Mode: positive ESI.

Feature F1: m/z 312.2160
67.055 [602] <C5H7+> / 73.029 [1714] <C3H5O2+> / 81.070 [2033] <C6H9+> / 89.060 [1742] / 93.070 [1505] <C7H9+> / 95.086 [1539] <C7H11+> / 107.086 [1661] <C8H11+> / 109.065 [1911] <C7H9O+> / 111.044 [2280] <C6H7O2+> / 119.085 [1979] <C9H11+ (loss of C8H19NO4)> / 121.065 [2590] <C8H9O+ (loss of C9H21NO3)> / 123.081 [1656] <C8H11O+ (loss of C9H19NO3)> / 133.086 [583] / 135.081 [1318] <C9H11O+ (loss of C8H19NO3)> / 161.133 [1357] <C12H17+ (loss of C5H13NO4)> / 163.112 [629] <C11H15O+ (loss of C6H15NO3)> / 177.128 [705] <C12H17O+ (loss of C5H13NO3)> / 179.143 [616] <C12H19O+ (loss of C5H11NO3)> / 185.132 [1413] <C14H17+ (loss of C3H13NO4)> / 203.143 [2580] <C14H19O+ (loss of C3H11NO3)> / 207.137 [777] <C13H19O2+ (loss of C4H11NO2)> / 219.138 [616] <C14H19O2+ (loss of C3H11NO2)> / 221.154 [9999] <C14H21O2+ (loss of C3H9NO2)> / 222.158 [749] / 231.138 [2173] <C15H19O2+ (loss of C2H11NO2)> / 248.900 [748] / 249.149 [5932] <C15H21O3+ (loss of C2H9NO)> / 267.159 [1372] <C15H23O4+ (loss of C2H7N)>
What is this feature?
Composition C17H30NO4+; not identified further. Confidence 0.98. RT 2.9 min.

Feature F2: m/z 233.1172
55.018 [2308] <C3H3O+ (loss of C11H14O2)> / 67.055 [2423] <C5H7+ (loss of C9H10O3)> / 71.049 [3569] <C4H7O+ (loss of C10H10O2)> / 79.054 [5263] <C6H7+ (loss of C8H10O3)> / 81.034 [4204] <C5H5O+ (loss of C9H12O2)> / 81.070 [2196] <C6H9+ (loss of C8H8O3)> / 84.960 [2091] / 91.054 [8183] <C7H7+ (loss of C7H10O3)> / 93.070 [5336] <C7H9+ (loss of C7H8O3)> / 95.049 [2546] <C6H7O+ (loss of C8H10O2)> / 103.054 [2497] <C8H7+ (loss of C6H10O3)> / 105.070 [6816] <C8H9+ (loss of C6H8O3)> / 107.049 [8573] <C7H7O+ (loss of C7H10O2)> / 117.070 [6254] <C9H9+ (loss of C5H8O3)> / 121.065 [5371] <C8H9O+ (loss of C6H8O2)> / 131.049 [5200] <C9H7O+ (loss of C5H10O2)> / 131.085 [4768] <C10H11+ (loss of C4H6O3)> / 133.065 [8300] <C9H9O+ (loss of C5H8O2)> / 141.070 [5419] <C11H9+ (loss of C3H8O3)> / 143.086 [2903] <C11H11+ (loss of C3H6O3)> / 145.065 [4023] <C10H9O+ (loss of C4H8O2)> / 145.101 [9999] <C11H13+ (loss of C3H4O3)> / 169.101 [8149] <C13H13+ (loss of CH2O2 + H2O)> / 173.097 [2746] <C12H13O+ (loss of C2H4O2)> / 187.112 [9638] <C13H15O+ (loss of CH2O2)> / 197.096 [2754] <C14H13O+ (loss of 2 H2O)> / 215.107 [6318] <C14H15O2+ (loss of H2O)> / 233.118 [4812] <C14H17O3+ precursor>
Best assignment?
Composition C14H17O3+; not identified further. Confidence 1.00. RT 2.6 min.

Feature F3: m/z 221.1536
81.070 [1310] <C6H9+ (loss of C8H12O2)> / 87.044 [471] <C4H7O2+ (loss of C10H14)> / 90.977 [671] / 95.086 [912] <C7H11+ (loss of C7H10O2)> / 109.065 [1039] <C7H9O+ (loss of C7H12O)> / 109.101 [540] <C8H13+ (loss of C6H8O2)> / 111.044 [1551] <C6H7O2+ (loss of C8H14)> / 119.085 [561] <C9H11+ (loss of C5H10O2)> / 133.101 [701] <C10H13+ (loss of C4H8O2)> / 137.060 [9999] <C8H9O2+ (loss of C6H12)> / 147.117 [560] <C11H15+ (loss of C3H6O2)> / 151.075 [621] <C9H11O2+ (loss of C5H10)> / 161.096 [1426] <C11H13O+ (loss of C3H8O)> / 175.113 [433] <C12H15O+ (loss of C2H6O)> / 175.148 [1815] <C13H19+ (loss of CH2O2)> / 185.133 [617] <C14H17+ (loss of 2 H2O)> / 193.159 [584] <C13H21O+ (loss of CO)> / 203.143 [1831] <C14H19O+ (loss of H2O)> / 221.154 [1800] <C14H21O2+ precursor>
Which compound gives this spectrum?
Composition C14H21O2+; not identified further. Confidence 1.00. RT 3.0 min.

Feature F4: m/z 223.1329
69.034 [4477] <C4H5O+ (loss of C9H14O2)> / 73.029 [2442] <C3H5O2+ (loss of C10H14O)> / 81.070 [895] <C6H9+ (loss of C7H10O3)> / 89.060 [1148] / 93.070 [1693] <C7H9+ (loss of C6H10O3)> / 95.085 [1159] <C7H11+ (loss of C6H8O3)> / 107.085 [1182] <C8H11+ (loss of C5H8O3)> / 111.044 [1384] <C6H7O2+ (loss of C7H12O)> / 113.964 [2773] / 119.085 [911] <C9H11+ (loss of C4H8O3)> / 121.065 [1808] <C8H9O+ (loss of C5H10O2)> / 121.101 [928] <C9H13+ (loss of C4H6O3)> / 131.086 [1317] <C10H11+ (loss of C3H8O3)> / 131.974 [899] / 135.080 [1588] <C9H11O+ (loss of C4H8O2)> / 141.959 [2165] / 145.101 [1548] <C11H13+ (loss of C2H6O3)> / 155.975 [3396] / 159.117 [2978] <C12H15+ (loss of CH2O2 + H2O)> / 159.969 [2556] / 161.096 [2976] <C11H13O+ (loss of C2H6O2)> / 163.112 [6298] <C11H15O+ (loss of C2H4O2)> / 177.127 [1431] <C12H17O+ (loss of CH2O2)> / 177.957 [1885] / 187.112 [1112] <C13H15O+ (loss of 2 H2O)> / 200.972 [2473] / 205.122 [4751] <C13H17O2+ (loss of H2O)> / 223.133 [9999] <C13H19O3+ precursor>
What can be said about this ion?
Composition C13H19O3+; not identified further. Confidence 1.00. RT 3.0 min.

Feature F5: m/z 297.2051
67.055 [420] <C5H7+> / 69.034 [486] <C4H5O+> / 71.049 [986] <C4H7O+> / 81.070 [781] <C6H9+> / 93.070 [618] <C7H9+> / 95.086 [1055] <C7H11+> / 105.070 [488] <C8H9+ (loss of C9H20O4)> / 107.086 [982] <C8H11+ (loss of C9H18O4)> / 109.101 [705] <C8H13+ (loss of C9H16O4)> / 111.081 [437] <C7H11O+ (loss of C10H18O3)> / 119.086 [646] <C9H11+ (loss of C8H18O4)> / 121.101 [859] <C9H13+ (loss of C8H16O4)> / 133.101 [709] <C10H13+ (loss of C7H16O4)> / 135.080 [1105] <C9H11O+ (loss of C8H18O3)> / 137.096 [3574] <C9H13O+ (loss of C8H16O3)> / 147.117 [488] <C11H15+ (loss of C6H14O4)> / 149.096 [932] <C10H13O+ (loss of C7H16O3)> / 163.112 [524] <C11H15O+ (loss of C6H14O3)> / 181.159 [1011] <C12H21O+ (loss of C5H8O3)> / 215.180 [516] <C16H23+ (loss of CH6O4)> / 233.190 [2301] <C16H25O+ (loss of CH2O2 + H2O)> / 251.200 [436] <C16H27O2+ (loss of CH2O2)> / 261.185 [9999] <C17H25O2+ (loss of 2 H2O)> / 262.188 [1008] / 279.195 [8578] <C17H27O3+ (loss of H2O)> / 280.198 [839]
What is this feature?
C17H29O4+; most likely C17H28O4 as [M+H]+. No structure assigned. Confidence 0.81. RT 3.1 min.

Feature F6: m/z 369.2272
57.034 [1066] <C3H5O+> / 67.055 [1014] <C5H7+> / 69.034 [1087] <C4H5O+> / 79.055 [835] <C6H7+> / 81.070 [1389] <C6H9+> / 91.054 [879] <C7H7+> / 93.070 [1592] <C7H9+> / 95.086 [1330] <C7H11+> / 105.070 [950] <C8H9+> / 107.086 [1195] <C8H11+> / 119.085 [1255] <C9H11+> / 121.101 [925] <C9H13+> / 123.044 [1717] <C7H7O2+> / 123.081 [2178] <C8H11O+> / 133.101 [847] <C10H13+> / 135.081 [1087] <C9H11O+> / 137.096 [1404] <C9H13O+> / 147.081 [828] <C10H11O+> / 149.096 [1127] <C10H13O+> / 165.091 [4731] <C10H13O2+> / 179.142 [1556] <C12H19O+ (loss of C8H14O5)> / 189.128 [1035] <C13H17O+ (loss of C7H16O5)> / 249.185 [2658] <C16H25O2+ (loss of C4H8O4)> / 259.169 [987] <C17H23O2+ (loss of C3H10O4)> / 277.180 [9999] <C17H25O3+ (loss of C3H8O3)> / 295.190 [1445] <C17H27O4+ (loss of C3H6O2)> / 351.217 [6205] <C20H31O5+ (loss of H2O)> / 369.227 [7245] <C20H33O6+ precursor>
What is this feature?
Composition C20H33O6+; not identified further. Confidence 0.98. RT 3.1 min.

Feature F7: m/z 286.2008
139.075 [716] <C8H11O2+ (loss of C7H17NO2)> / 159.117 [549] <C12H15+ (loss of C3H13NO4)> / 163.112 [2636] / 177.127 [2837] <C12H17O+ (loss of C3H11NO3)> / 205.122 [1649] <C13H17O2+ (loss of C2H11NO2)> / 223.133 [9999] <C13H19O3+ (loss of C2H9NO)> / 224.137 [782]
Best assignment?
C15H28NO4+; most likely C15H24O4 as [M+NH4]+. No structure assigned. Confidence 0.95. RT 2.8 min.

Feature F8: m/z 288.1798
90.977 [438] / 119.086 [425] <C9H11+ (loss of C5H15NO5)> / 123.044 [2549] <C7H7O2+ (loss of C7H19NO3)> / 137.060 [442] <C8H9O2+ (loss of C6H17NO3)> / 161.132 [1326] <C12H17+ (loss of C2H9NO5)> / 171.117 [466] <C13H15+ (loss of CH11NO5)> / 189.128 [911] <C13H17O+ (loss of CH9NO4)> / 207.138 [606] <C13H19O2+ (loss of CH7NO3)> / 235.133 [2059] <C14H19O3+ (loss of 2 H2O + NH3)> / 253.143 [9999] <C14H21O4+ (loss of H2O + NH3)> / 254.146 [575]
Best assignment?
C14H26NO5+; most likely C14H22O5 as [M+NH4]+. No structure assigned. Confidence 0.99. RT 2.9 min.

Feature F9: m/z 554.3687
55.018 [241] <C3H3O+> / 58.066 [2196] <C3H8N+> / 59.073 [577] / 60.081 [714] <C3H10N+> / 67.054 [384] <C5H7+> / 71.086 [283] <C5H11+> / 79.054 [553] <C6H7+> / 81.070 [307] <C6H9+> / 85.028 [260] <C4H5O2+> / 91.054 [628] <C7H7+> / 93.070 [482] <C7H9+> / 100.112 [1701] <C6H14N+> / 105.070 [408] <C8H9+> / 116.107 [262] <C6H14NO+> / 117.070 [608] <C9H9+> / 129.070 [252] <C10H9+> / 131.085 [308] <C10H11+> / 144.102 [1564] <C7H14NO2+> / 160.097 [244] <C7H14NO3+> / 234.134 [296] <C10H20NO5+> / 236.149 [2052] <C10H22NO5+> / 290.159 [509] <C13H24NO6+> / 440.257 [296] <C27H36O5+•> / 454.280 [2751] <C24H40NO7+ (loss of C6H12O)> / 455.283 [281] / 518.347 [461] <C30H48NO6+ (loss of 2 H2O)> / 536.358 [1860] <C30H50NO7+ (loss of H2O)> / 554.369 [9999] <C30H52NO8+ precursor>
What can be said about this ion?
C30H52NO8+; most likely C30H51NO8 as [M+H]+. No structure assigned. Confidence 0.79. RT 3.4 min.

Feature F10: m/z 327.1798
57.034 [485] <C3H5O+> / 67.055 [596] <C5H7+> / 69.034 [462] <C4H5O+> / 73.029 [1446] <C3H5O2+> / 81.070 [424] <C6H9+> / 88.076 [1587] / 89.060 [7367] <C4H9O2+> / 93.070 [426] <C7H9+> / 105.071 [505] <C8H9+> / 107.086 [810] <C8H11+> / 109.101 [627] <C8H13+> / 119.086 [1277] <C9H11+> / 123.044 [7719] <C7H7O2+> / 133.086 [4035] <C6H13O3+ (loss of C11H14O3)> / 133.101 [737] <C10H13+ (loss of C7H14O6)> / 147.081 [1378] <C10H11O+ (loss of C7H16O5)> / 161.133 [3166] <C12H17+ (loss of C5H10O6)> / 165.091 [521] <C10H13O2+ (loss of C7H14O4)> / 171.116 [487] <C13H15+ (loss of C4H12O6)> / 189.128 [3669] <C13H17O+ (loss of C4H10O5)> / 199.112 [567] <C14H15O+ (loss of C3H12O5)> / 207.138 [1617] <C13H19O2+ (loss of C4H8O4)> / 222.899 [626] / 235.133 [2580] <C14H19O3+ (loss of C3H8O3)> / 253.143 [9999] <C14H21O4+ (loss of C3H6O2)> / 254.148 [655] / 309.170 [2058] <C17H25O5+ (loss of H2O)> / 327.177 [2541] <C17H27O6+ precursor>
Best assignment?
Composition C17H27O6+; not identified further. Confidence 0.97. RT 2.7 min.

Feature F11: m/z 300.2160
81.070 [798] <C6H9+> / 89.060 [2683] / 93.070 [577] <C7H9+> / 95.085 [1004] <C7H11+> / 105.070 [651] <C8H9+ (loss of C8H21NO4)> / 107.085 [666] <C8H11+ (loss of C8H19NO4)> / 109.065 [5742] <C7H9O+ (loss of C9H21NO3)> / 119.085 [998] <C9H11+ (loss of C7H19NO4)> / 121.065 [924] <C8H9O+ (loss of C8H21NO3)> / 123.081 [630] <C8H11O+ (loss of C8H19NO3)> / 133.086 [1518] / 135.081 [702] <C9H11O+ (loss of C7H19NO3)> / 173.133 [407] <C13H17+ (loss of C3H13NO4)> / 181.158 [1246] <C12H21O+ (loss of C4H9NO3)> / 187.148 [615] <C14H19+ (loss of C2H11NO4)> / 197.132 [914] <C15H17+ (loss of CH13NO4)> / 205.159 [4213] <C14H21O+ (loss of C2H9NO3)> / 215.144 [1125] <C15H19O+ (loss of CH11NO3)> / 223.169 [1251] <C14H23O2+ (loss of C2H7NO2)> / 233.154 [7885] <C15H21O2+ (loss of CH9NO2)> / 251.164 [9999] <C15H23O3+ (loss of CH7NO)> / 252.167 [709] / 283.174 [969]
Identity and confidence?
C16H30NO4+; most likely C16H26O4 as [M+NH4]+. No structure assigned. Confidence 0.99. RT 3.2 min.

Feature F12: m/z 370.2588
67.055 [5107] <C5H7+> / 69.070 [4282] <C5H9+> / 79.054 [4992] <C6H7+> / 81.070 [5493] <C6H9+> / 89.060 [4687] / 91.054 [6274] <C7H7+> / 93.070 [7480] <C7H9+> / 95.086 [5175] <C7H11+> / 105.070 [5288] <C8H9+> / 107.086 [4724] <C8H11+> / 117.070 [9540] <C9H9+> / 119.086 [7421] <C9H11+> / 129.070 [5312] <C10H9+> / 131.086 [9999] <C10H11+> / 133.101 [8695] <C10H13+> / 135.081 [4255] <C9H11O+> / 143.086 [4677] <C11H11+> / 145.101 [5605] <C11H13+> / 149.096 [3574] <C10H13O+> / 155.086 [3493] <C12H11+> / 157.101 [4985] <C12H13+> / 159.117 [4614] <C12H15+> / 161.096 [6967] <C11H13O+> / 169.101 [6230] <C13H13+> / 173.133 [4084] <C13H17+ (loss of C7H19NO5)> / 183.117 [4101] <C14H15+ (loss of C6H21NO5)> / 201.127 [4084] <C14H17O+ (loss of C6H19NO4)> / 299.199 [5468]
What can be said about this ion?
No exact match. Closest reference: 7-hydroxy-1,4a-dimethyl-9-oxo-7-propan-2-yl-2,3,4,4b,5,6,10,10a-octahydrophenanthrene-1-carboxylic acid, CC(C)C1(O)C=C2C(=O)CC3C(C)(C(=O)O)CCCC3(C)C2CC1 ([M+NH4]+ 352.2482), shifted by +18.0106 (+H2O). (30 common, 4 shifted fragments) Ion formula C20H36NO5+. The link is tentative. RT 3.1 min.

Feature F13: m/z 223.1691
67.055 [1446] <C5H7+ (loss of C9H16O2)> / 69.034 [1249] <C4H5O+ (loss of C10H18O)> / 69.070 [1186] <C5H9+ (loss of C9H14O2)> / 73.029 [4858] <C3H5O2+ (loss of C11H18)> / 81.070 [6049] <C6H9+ (loss of C8H14O2)> / 83.086 [2201] <C6H11+ (loss of C8H12O2)> / 89.060 [1700] / 93.070 [1570] <C7H9+ (loss of C7H14O2)> / 95.086 [5307] <C7H11+ (loss of C7H12O2)> / 107.085 [3908] <C8H11+ (loss of C6H12O2)> / 109.101 [1872] <C8H13+ (loss of C6H10O2)> / 113.964 [3706] / 121.101 [2895] <C9H13+ (loss of C5H10O2)> / 123.117 [1557] <C9H15+ (loss of C5H8O2)> / 125.096 [4206] <C8H13O+ (loss of C6H10O)> / 141.959 [2262] / 147.117 [1981] <C11H15+ (loss of C3H8O2)> / 149.023 [2018] / 155.975 [5537] / 156.983 [1774] / 159.969 [2693] / 163.148 [2007] <C12H19+ (loss of C2H4O2)> / 177.957 [3083] / 181.123 [1982] <C11H17O2+ (loss of C3H6)> / 181.159 [9999] <C12H21O+ (loss of C2H2O)> / 200.973 [3257] / 205.159 [1697] <C14H21O+ (loss of H2O)> / 223.169 [3369] <C14H23O2+ precursor>
What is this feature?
Composition C14H23O2+; not identified further. Confidence 0.99. RT 3.2 min.
Chance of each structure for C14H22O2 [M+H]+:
- Rishitin, C=C(C)C1CCC2=C(C1)C(C)C(O)C(O)C2, p=10%
- 7E,9E,11-Dodecatrienyl acetate, C=CC=CC=CCCCCCCOC(C)=O, p=7%
- other, p=83%

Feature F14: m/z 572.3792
58.066 [928] <C3H8N+> / 59.073 [742] / 60.081 [511] <C3H10N+> / 78.101 [320] / 79.054 [372] <C6H7+> / 81.070 [445] <C6H9+> / 91.054 [373] <C7H7+> / 100.112 [2297] <C6H14N+> / 115.013 [355] / 144.102 [1512] <C7H14NO2+> / 204.810 [399] / 208.758 [433] / 236.150 [2739] <C10H22NO5+> / 290.158 [550] / 414.249 [1832] <C21H36NO7+ (loss of C9H18O2)> / 454.278 [923] <C24H40NO7+ (loss of C6H14O2)> / 536.357 [3103] <C30H50NO7+ (loss of 2 H2O)> / 554.370 [4267] <C30H52NO8+ (loss of H2O)> / 555.378 [399] / 572.379 [9999] <C30H54NO9+ precursor>
Best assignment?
C30H54NO9+; most likely C30H53NO9 as [M+H]+. No structure assigned. Confidence 0.70. RT 2.8 min.

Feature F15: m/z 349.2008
55.018 [1070] <C3H3O+> / 71.086 [782] <C5H11+> / 81.070 [876] <C6H9+> / 87.044 [2068] <C4H7O2+> / 91.054 [862] <C7H7+> / 93.070 [823] <C7H9+> / 99.080 [956] <C6H11O+> / 105.070 [1197] <C8H9+> / 107.049 [1080] <C7H7O+> / 107.086 [834] <C8H11+> / 109.101 [7660] <C8H13+> / 111.081 [1217] <C7H11O+> / 113.096 [728] <C7H13O+> / 119.086 [720] <C9H11+> / 121.065 [949] <C8H9O+> / 129.070 [859] <C10H9+> / 133.065 [1301] <C9H9O+> / 133.101 [746] <C10H13+> / 147.081 [1023] <C10H11O+> / 173.096 [825] <C12H13O+ (loss of C8H16O4)> / 179.071 [740] <C10H11O3+ (loss of C10H18O2)> / 201.091 [3186] <C13H13O2+ (loss of C7H16O3)> / 203.107 [810] <C13H15O2+ (loss of C7H14O3)> / 217.159 [9999] <C15H21O+ (loss of C5H8O4)> / 287.164 [795] <C18H23O3+ (loss of C2H6O2)> / 313.179 [4047] <C20H25O3+ (loss of 2 H2O)> / 331.189 [1267] <C20H27O4+ (loss of H2O)> / 349.197 [2910] <C20H29O5+ precursor>
Identity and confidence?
Composition C20H29O5+; not identified further. Confidence 1.00. RT 3.0 min.

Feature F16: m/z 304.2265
109.065 [1501] <C7H9O+ (loss of C12H21NO)> / 128.107 [9999] <C7H14NO+ (loss of C12H16O)> / 159.117 [1218] <C12H15+ (loss of C7H15NO2)> / 177.127 [498] <C12H17O+ (loss of C7H13NO)> / 233.154 [675] <C15H21O2+ (loss of C4H9N)> / 251.164 [2012] / 304.226 [8734] <C19H30NO2+ precursor>
Best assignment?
Composition C19H30NO2+; not identified further. Confidence 0.94. RT 2.9 min.

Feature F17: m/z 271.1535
93.070 [462] <C7H9+ (loss of C7H14O5)> / 95.086 [486] <C7H11+ (loss of C7H12O5)> / 97.028 [646] <C5H5O2+ (loss of C9H18O3)> / 107.085 [1021] <C8H11+ (loss of C6H12O5)> / 109.101 [690] <C8H13+ (loss of C6H10O5)> / 111.044 [465] <C6H7O2+ (loss of C8H16O3)> / 119.086 [733] <C9H11+ (loss of C5H12O5)> / 121.065 [598] <C8H9O+ (loss of C6H14O4)> / 123.044 [9228] <C7H7O2+ (loss of C7H16O3)> / 133.101 [509] <C10H13+ (loss of C4H10O5)> / 135.080 [471] <C9H11O+ (loss of C5H12O4)> / 137.060 [584] <C8H9O2+ (loss of C6H14O3)> / 147.080 [1186] <C10H11O+ (loss of C4H12O4)> / 161.132 [3232] <C12H17+ (loss of C2H6O5)> / 171.117 [1133] <C13H15+ (loss of CH8O5)> / 179.143 [410] <C12H19O+ (loss of C2H4O4)> / 189.127 [2861] <C13H17O+ (loss of CH6O4)> / 199.112 [854] <C14H15O+ (loss of H8O4)> / 207.138 [1260] <C13H19O2+ (loss of CH2O2 + H2O)> / 217.122 [712] <C14H17O2+ (loss of 3 H2O)> / 235.133 [3393] <C14H19O3+ (loss of 2 H2O)> / 253.143 [9999] <C14H21O4+ (loss of H2O)> / 254.147 [732]
Annotation?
Composition C14H23O5+; not identified further. Confidence 1.00. RT 2.8 min.

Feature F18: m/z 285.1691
81.070 [633] <C6H9+> / 107.086 [1479] <C8H11+ (loss of C7H14O5)> / 111.044 [1166] <C6H7O2+ (loss of C9H18O3)> / 125.060 [512] <C7H9O2+ (loss of C8H16O3)> / 137.060 [9999] <C8H9O2+ (loss of C7H16O3)> / 138.063 [496] / 175.148 [652] <C13H19+ (loss of C2H6O5)> / 185.133 [920] <C14H17+ (loss of CH8O5)> / 203.143 [1103] <C14H19O+ (loss of CH6O4)> / 213.127 [951] <C15H17O+ (loss of H8O4)> / 221.154 [749] <C14H21O2+ (loss of CH2O2 + H2O)> / 231.138 [530] <C15H19O2+ (loss of 3 H2O)> / 249.148 [3689] <C15H21O3+ (loss of 2 H2O)> / 267.159 [5170] <C15H23O4+ (loss of H2O)> / 268.162 [505]
What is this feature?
Composition C15H25O5+; not identified further. Confidence 1.00. RT 3.0 min.

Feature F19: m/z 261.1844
55.055 [1044] <C4H7+> / 67.055 [1200] <C5H7+ (loss of C12H18O2)> / 69.070 [837] <C5H9+ (loss of C12H16O2)> / 79.054 [1827] <C6H7+ (loss of C11H18O2)> / 81.070 [1617] <C6H9+ (loss of C11H16O2)> / 91.054 [746] <C7H7+ (loss of C10H18O2)> / 93.070 [2859] <C7H9+ (loss of C10H16O2)> / 95.086 [2448] <C7H11+ (loss of C10H14O2)> / 105.070 [1428] <C8H9+ (loss of C9H16O2)> / 107.086 [4111] <C8H11+ (loss of C9H14O2)> / 109.101 [1219] <C8H13+ (loss of C9H12O2)> / 119.086 [1979] <C9H11+ (loss of C8H14O2)> / 121.065 [1099] <C8H9O+ (loss of C9H16O)> / 121.101 [3349] <C9H13+ (loss of C8H12O2)> / 131.086 [1197] <C10H11+ (loss of C7H14O2)> / 133.101 [2198] <C10H13+ (loss of C7H12O2)> / 135.080 [3161] <C9H11O+ (loss of C8H14O)> / 135.117 [1160] <C10H15+ (loss of C7H10O2)> / 137.096 [1495] <C9H13O+ (loss of C8H12O)> / 145.101 [1243] <C11H13+ (loss of C6H12O2)> / 147.117 [1067] <C11H15+ (loss of C6H10O2)> / 149.096 [3044] <C10H13O+ (loss of C7H12O)> / 159.117 [1143] <C12H15+ (loss of C5H10O2)> / 163.112 [1244] <C11H15O+ (loss of C6H10O)> / 215.179 [1172] <C16H23+ (loss of CH2O2)> / 233.190 [4460] <C16H25O+ (loss of CO)> / 243.174 [835] <C17H23O+ (loss of H2O)> / 261.185 [9999] <C17H25O2+ precursor>
Annotation?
Composition C17H25O2+; not identified further. Confidence 1.00. RT 3.1 min.

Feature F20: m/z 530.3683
55.018 [218] <C3H3O+> / 55.055 [236] <C4H7+> / 58.066 [1333] <C3H8N+> / 60.081 [434] <C3H10N+> / 67.055 [301] <C5H7+> / 81.070 [457] <C6H9+> / 81.095 [214] / 85.029 [435] <C4H5O2+> / 91.054 [295] <C7H7+> / 93.070 [401] <C7H9+> / 95.086 [331] <C7H11+> / 100.112 [1390] <C6H14N+> / 118.086 [227] <C5H12NO2+> / 122.872 [229] / 133.102 [274] <C10H13+> / 144.102 [1054] <C7H14NO2+> / 159.117 [353] <C12H15+> / 236.148 [2385] <C10H22NO5+> / 277.217 [269] <C18H29O2+> / 307.335 [287] <C22H43+> / 329.104 [275] / 416.263 [297] <C21H38NO7+ (loss of C7H14O)> / 430.279 [2531] <C22H40NO7+ (loss of C6H12O)> / 494.349 [496] <C28H48NO6+ (loss of 2 H2O)> / 512.357 [3073] <C28H50NO7+ (loss of H2O)> / 513.362 [360] / 530.368 [9999] <C28H52NO8+ precursor>
What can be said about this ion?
C28H52NO8+; most likely C28H51NO8 as [M+H]+. No structure assigned. Confidence 0.90. RT 3.2 min.

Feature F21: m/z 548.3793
58.066 [1367] <C3H8N+> / 71.086 [295] <C5H11+> / 73.029 [223] <C3H5O2+> / 100.112 [362] <C6H14N+> / 107.086 [227] <C8H11+> / 133.086 [244] <C6H13O3+> / 144.102 [1167] <C7H14NO2+> / 150.019 [257] <C7H4NO3+> / 236.149 [1831] <C10H22NO5+> / 263.887 [246] / 368.279 [419] <C21H38NO4+ (loss of C7H16O5)> / 386.292 [335] <C21H40NO5+ (loss of C7H14O4)> / 390.248 [2401] <C19H36NO7+ (loss of C9H18O2)> / 430.281 [2507] <C22H40NO7+ (loss of C6H14O2)> / 494.345 [512] / 512.360 [2937] <C28H50NO7+ (loss of 2 H2O)> / 530.368 [2927] <C28H52NO8+ (loss of H2O)> / 531.371 [371] / 548.379 [9999] <C28H54NO9+ precursor>
Which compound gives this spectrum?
C28H54NO9+; most likely C28H53NO9 as [M+H]+. No structure assigned. Confidence 0.93. RT 2.7 min.

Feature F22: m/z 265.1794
79.054 [572] <C6H7+ (loss of C10H18O3)> / 81.070 [576] <C6H9+ (loss of C10H16O3)> / 93.070 [486] <C7H9+ (loss of C9H16O3)> / 95.085 [852] <C7H11+ (loss of C9H14O3)> / 105.070 [492] <C8H9+ (loss of C8H16O3)> / 107.086 [1843] <C8H11+ (loss of C8H14O3)> / 109.065 [448] <C7H9O+ (loss of C9H16O2)> / 119.086 [724] <C9H11+ (loss of C7H14O3)> / 121.065 [1053] <C8H9O+ (loss of C8H16O2)> / 121.101 [532] <C9H13+ (loss of C7H12O3)> / 123.080 [3010] <C8H11O+ (loss of C8H14O2)> / 135.080 [1098] <C9H11O+ (loss of C7H14O2)> / 145.101 [481] <C11H13+ (loss of C5H12O3)> / 149.096 [677] <C10H13O+ (loss of C6H12O2)> / 159.117 [412] <C12H15+ (loss of C4H10O3)> / 201.164 [655] <C15H21+ (loss of CH2O2 + H2O)> / 219.174 [2566] <C15H23O+ (loss of CH2O2)> / 229.158 [436] <C16H21O+ (loss of 2 H2O)> / 247.169 [9999] <C16H23O2+ (loss of H2O)> / 248.173 [784] / 265.180 [3359] <C16H25O3+ precursor>
Annotation?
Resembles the [M+H-2H2O]+ spectrum of FA 18:2;O3 (m/z 293.2111); the precursor differs by -C2H4. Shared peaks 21, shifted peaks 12. Ion formula C16H25O3+. The formula is firmer than the structure. RT 2.8 min.

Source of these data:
Source given for the study: environmental samples
MS platform: Q Exactive
Preparation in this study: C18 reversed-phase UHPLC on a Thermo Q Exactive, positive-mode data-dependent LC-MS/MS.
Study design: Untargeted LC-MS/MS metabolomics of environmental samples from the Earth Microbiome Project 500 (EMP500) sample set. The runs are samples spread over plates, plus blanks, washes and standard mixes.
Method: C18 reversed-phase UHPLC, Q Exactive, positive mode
Project: EMP 500 Metabolomics
Accession: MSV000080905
